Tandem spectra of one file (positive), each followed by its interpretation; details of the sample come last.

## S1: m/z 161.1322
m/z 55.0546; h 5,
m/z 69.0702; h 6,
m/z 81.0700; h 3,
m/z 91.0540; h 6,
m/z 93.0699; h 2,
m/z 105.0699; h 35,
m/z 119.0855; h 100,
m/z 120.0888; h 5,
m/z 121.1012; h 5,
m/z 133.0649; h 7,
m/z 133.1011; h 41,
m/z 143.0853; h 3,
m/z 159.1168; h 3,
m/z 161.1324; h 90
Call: The ion is C12H17+. It comes off at 2.4 min.

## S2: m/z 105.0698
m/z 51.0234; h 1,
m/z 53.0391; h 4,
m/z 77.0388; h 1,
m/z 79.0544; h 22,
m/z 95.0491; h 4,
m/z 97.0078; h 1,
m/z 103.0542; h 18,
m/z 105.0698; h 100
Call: The ion is C8H9+. It comes off at 2.4 min.

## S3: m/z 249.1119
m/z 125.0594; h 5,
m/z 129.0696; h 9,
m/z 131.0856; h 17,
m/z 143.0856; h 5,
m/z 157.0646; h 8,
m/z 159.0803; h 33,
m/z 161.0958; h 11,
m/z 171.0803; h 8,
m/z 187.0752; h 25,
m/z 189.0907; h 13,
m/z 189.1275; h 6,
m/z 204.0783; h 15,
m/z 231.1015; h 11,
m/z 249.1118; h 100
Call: The ion is C14H17O4+. It comes off at 2.4 min.

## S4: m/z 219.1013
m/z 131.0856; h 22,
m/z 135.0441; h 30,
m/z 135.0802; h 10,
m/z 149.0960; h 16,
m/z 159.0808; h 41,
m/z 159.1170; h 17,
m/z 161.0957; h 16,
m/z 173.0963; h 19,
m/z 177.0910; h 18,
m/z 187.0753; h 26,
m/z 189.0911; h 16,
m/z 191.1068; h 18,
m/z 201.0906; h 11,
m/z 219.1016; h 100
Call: The ion is C13H15O3+. It comes off at 2.4 min.

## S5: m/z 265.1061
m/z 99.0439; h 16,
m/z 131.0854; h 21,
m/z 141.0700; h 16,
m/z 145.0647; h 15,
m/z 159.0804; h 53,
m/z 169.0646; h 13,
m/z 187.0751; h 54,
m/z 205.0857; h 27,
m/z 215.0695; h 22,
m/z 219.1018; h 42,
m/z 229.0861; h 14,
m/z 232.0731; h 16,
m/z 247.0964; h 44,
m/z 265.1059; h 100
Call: The ion is C14H17O5+. It comes off at 2.4 min.

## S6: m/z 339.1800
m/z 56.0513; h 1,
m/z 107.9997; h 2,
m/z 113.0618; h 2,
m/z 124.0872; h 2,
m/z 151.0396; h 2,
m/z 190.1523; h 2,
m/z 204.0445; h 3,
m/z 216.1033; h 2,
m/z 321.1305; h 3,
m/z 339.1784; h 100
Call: No annotation. It comes off at 2.5 min.

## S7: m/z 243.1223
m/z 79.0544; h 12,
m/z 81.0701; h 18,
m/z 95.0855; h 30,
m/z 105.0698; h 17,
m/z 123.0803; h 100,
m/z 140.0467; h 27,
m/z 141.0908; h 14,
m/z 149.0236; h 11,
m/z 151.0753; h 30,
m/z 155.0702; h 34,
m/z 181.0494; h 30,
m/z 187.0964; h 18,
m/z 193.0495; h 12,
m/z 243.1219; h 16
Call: The ion is C12H19O5+. It comes off at 2.5 min.

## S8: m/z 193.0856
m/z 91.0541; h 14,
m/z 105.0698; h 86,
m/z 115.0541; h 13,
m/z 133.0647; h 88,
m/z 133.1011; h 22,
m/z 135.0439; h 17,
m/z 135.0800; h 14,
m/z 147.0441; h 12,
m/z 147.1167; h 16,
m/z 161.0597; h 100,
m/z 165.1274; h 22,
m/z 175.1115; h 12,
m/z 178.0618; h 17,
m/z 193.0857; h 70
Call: The ion is C11H13O3+. It comes off at 2.5 min.

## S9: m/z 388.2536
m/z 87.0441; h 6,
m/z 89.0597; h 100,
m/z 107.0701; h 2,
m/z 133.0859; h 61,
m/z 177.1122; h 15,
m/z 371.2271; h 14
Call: Best structure, with high confidence: Octaethylene glycol, OCCOCCOCCOCCOCCOCCOCCOCCO (C16H34O9, [M+NH4]+). Class: Organooxygen compounds. It comes off at 2.5 min.
Possible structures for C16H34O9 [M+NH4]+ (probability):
  Octaethylene glycol, OCCOCCOCCOCCOCCOCCOCCOCCO, p=90%
  something else, p=10%

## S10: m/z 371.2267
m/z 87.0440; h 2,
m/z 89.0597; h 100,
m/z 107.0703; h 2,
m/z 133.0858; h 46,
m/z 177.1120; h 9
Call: Best structure, with high confidence: Octaethylene glycol, OCCOCCOCCOCCOCCOCCOCCOCCO (C16H34O9, [M+H]+). Class: Organooxygen compounds. It comes off at 2.5 min.
Possible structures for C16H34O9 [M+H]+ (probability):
  Octaethylene glycol, OCCOCCOCCOCCOCCOCCOCCOCCO, p=92%
  something else, p=8%

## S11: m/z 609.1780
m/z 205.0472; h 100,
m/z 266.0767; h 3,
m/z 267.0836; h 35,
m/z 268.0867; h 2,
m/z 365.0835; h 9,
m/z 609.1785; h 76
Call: C26H34NaO15+; most likely C26H34O15 as [M+Na]+. No structure assigned. Class: Tannins. It comes off at 2.5 min.
Possible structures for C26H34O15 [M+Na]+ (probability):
  COc1cc(C(=O)OCC2OC(OC(CO)C(O)c3cc(OC)c(O)c(OC)c3)C(O)C(O)C2O)cc(OC)c1O, p=22%
  COc1cc(C(=O)OCC2OC(Oc3c(OC)cc(C(O)C(O)CO)cc3OC)C(O)C(O)C2O)cc(OC)c1O (in silico), p=15%
  something else, p=63%

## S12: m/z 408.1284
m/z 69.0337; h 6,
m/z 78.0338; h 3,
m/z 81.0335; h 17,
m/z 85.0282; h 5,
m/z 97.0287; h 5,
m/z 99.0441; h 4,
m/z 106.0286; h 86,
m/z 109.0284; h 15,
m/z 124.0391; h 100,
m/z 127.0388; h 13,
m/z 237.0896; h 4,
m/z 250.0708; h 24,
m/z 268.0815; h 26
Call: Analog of Poliothrysoside (O=C(OCC1OC(Oc2ccc(O)cc2CO)C(O)C(O)C1O)c1ccccc1); mass difference +0.9952, +N -CH. (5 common, 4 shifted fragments) Formula C19H21NO9, [M+H]+. The link is tentative. It comes off at 2.5 min.

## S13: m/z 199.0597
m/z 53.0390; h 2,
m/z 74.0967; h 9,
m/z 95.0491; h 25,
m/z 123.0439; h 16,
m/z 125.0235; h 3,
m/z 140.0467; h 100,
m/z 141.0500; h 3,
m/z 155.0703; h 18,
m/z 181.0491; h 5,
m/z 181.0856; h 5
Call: C9H10O5, seen as [M+H]+. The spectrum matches Syringic acid, OC(=O)c1cc(OC)c(O)c(OC)c1 (MSI level 2). It comes off at 2.5 min.

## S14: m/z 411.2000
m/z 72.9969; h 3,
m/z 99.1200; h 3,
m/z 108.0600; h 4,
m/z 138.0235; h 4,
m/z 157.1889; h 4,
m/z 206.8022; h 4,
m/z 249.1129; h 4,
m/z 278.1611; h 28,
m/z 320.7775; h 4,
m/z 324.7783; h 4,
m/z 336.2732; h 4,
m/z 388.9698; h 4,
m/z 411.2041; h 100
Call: Unassigned. It comes off at 2.5 min.

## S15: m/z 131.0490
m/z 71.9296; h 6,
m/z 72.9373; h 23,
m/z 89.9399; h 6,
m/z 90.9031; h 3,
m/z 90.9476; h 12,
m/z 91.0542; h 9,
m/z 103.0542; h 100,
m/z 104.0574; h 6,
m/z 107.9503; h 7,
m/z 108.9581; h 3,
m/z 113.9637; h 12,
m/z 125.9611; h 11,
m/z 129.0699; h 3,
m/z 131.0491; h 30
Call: The ion is C9H7O+. It comes off at 2.5 min.
Possible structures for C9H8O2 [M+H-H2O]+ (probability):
  Cinnamic acid, O=C(O)C=Cc1ccccc1, p=14%
  something else, p=86%

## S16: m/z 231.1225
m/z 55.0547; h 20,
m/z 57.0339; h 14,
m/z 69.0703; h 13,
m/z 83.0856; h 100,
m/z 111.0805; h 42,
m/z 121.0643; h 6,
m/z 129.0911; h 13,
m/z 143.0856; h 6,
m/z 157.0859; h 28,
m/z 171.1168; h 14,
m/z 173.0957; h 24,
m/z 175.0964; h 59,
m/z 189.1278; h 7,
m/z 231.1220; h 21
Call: The ion is C11H19O5+. It comes off at 2.6 min.
Possible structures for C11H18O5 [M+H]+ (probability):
  8-(oxiran-2-ylmethoxy)-8-oxooctanoic acid, O=C(O)CCCCCCC(=O)OCC1CO1, p=13%
  something else, p=87%

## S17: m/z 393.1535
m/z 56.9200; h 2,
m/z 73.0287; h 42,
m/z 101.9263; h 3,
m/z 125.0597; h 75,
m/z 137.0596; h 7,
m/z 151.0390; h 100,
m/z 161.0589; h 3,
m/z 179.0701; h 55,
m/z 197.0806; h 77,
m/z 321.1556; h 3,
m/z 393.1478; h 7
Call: The ion is C20H25O8+. Class: Organooxygen compounds. It comes off at 2.6 min.

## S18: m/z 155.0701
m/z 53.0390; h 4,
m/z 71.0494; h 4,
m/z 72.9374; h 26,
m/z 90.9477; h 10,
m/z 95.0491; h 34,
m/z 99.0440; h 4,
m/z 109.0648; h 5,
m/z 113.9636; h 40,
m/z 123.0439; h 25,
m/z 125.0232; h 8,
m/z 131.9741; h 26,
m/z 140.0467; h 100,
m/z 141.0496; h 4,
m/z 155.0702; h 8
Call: C8H11O3+; most likely C8H10O3 as [M+H]+. No structure assigned. Class: Phenols. It comes off at 2.6 min.
Possible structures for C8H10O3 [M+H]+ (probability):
  Syringol, COc1cccc(OC)c1O, p=24%
  2,5-Dimethoxyphenol, COc1ccc(OC)c(O)c1, p=6%
  2,4-Dimethoxyphenol, COc1ccc(O)c(OC)c1, p=4%
  something else, p=66%

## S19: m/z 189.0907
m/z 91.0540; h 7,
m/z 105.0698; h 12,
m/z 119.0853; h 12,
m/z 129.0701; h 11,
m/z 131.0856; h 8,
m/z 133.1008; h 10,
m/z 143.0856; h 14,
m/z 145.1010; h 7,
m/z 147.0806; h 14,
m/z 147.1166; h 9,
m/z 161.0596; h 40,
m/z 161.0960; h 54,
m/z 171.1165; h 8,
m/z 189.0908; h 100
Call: The ion is C12H13O2+. It comes off at 2.6 min.

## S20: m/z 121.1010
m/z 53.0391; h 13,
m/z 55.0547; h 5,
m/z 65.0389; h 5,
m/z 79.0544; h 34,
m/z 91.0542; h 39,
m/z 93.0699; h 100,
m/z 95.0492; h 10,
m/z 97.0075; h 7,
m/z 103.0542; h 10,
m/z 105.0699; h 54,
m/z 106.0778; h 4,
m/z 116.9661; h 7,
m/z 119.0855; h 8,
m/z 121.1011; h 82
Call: The ion is C9H13+. It comes off at 2.6 min.

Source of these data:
Species: Homo sapiens
Mass spectrometer: Q Exactive
Study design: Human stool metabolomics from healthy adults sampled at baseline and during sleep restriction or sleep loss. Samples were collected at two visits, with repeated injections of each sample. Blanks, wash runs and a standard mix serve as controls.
Sample: method: C18 reverse phase, positive mode, Q Exactive; treatment: sleep restriction/sleep loss; extract: ethanol-water (9:1); time: visit 2; material: stool
Title: ONR Primary - Stool
MassIVE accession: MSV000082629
